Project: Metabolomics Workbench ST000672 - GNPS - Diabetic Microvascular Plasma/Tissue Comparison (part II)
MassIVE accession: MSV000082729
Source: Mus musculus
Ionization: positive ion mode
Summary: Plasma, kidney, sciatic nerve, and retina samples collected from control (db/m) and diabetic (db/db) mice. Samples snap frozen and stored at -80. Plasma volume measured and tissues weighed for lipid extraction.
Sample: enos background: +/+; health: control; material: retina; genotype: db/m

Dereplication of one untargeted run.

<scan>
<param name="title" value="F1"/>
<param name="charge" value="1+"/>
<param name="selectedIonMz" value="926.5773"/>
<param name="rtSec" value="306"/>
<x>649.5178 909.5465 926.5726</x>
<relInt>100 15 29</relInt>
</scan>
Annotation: Likely formula C49H81O13P ([M+NH4]+, ion C49H85NO13P+).
Peaks:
- 909.5465 C49H82O13P+ (loss of NH3)
- 926.5726 precursor

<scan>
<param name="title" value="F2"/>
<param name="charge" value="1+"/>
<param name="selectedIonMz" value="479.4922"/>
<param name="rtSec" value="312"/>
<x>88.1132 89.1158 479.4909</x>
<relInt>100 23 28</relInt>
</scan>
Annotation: The ion is C31H63N2O+.
Peaks:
- 88.1132 C5H14N+
- 479.4909 precursor

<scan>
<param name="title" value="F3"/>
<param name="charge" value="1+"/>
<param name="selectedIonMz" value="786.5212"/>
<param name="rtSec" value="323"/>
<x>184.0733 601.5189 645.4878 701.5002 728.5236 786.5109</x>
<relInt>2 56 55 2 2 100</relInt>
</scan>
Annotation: The ion is C42H77NO10P+. Class: Glycerophospholipids.
Peaks:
- 601.5189 C39H69O4+
- 645.4878 C36H70O7P+

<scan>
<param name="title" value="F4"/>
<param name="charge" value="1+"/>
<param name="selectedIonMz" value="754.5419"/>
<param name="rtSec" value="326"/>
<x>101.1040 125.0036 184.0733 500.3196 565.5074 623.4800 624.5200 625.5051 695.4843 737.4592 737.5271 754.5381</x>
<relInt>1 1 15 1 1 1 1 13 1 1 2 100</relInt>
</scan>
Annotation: [M+H]+ of PC 34:4, C42H76NO8P (rule-based lipid annotation).
Peaks:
- 184.0733 C5H15NO4P+
- 623.4800 C37H68O5P+
- 754.5381 precursor

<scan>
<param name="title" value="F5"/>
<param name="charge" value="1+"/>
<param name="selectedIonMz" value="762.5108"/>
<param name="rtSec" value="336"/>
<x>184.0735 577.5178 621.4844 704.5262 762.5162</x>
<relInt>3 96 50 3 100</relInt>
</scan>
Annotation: Level 3: PE 38:7 | C43H72NO8P | [M+H]+.
Peaks:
- 577.5178 C37H69O4+
- 762.5162 precursor
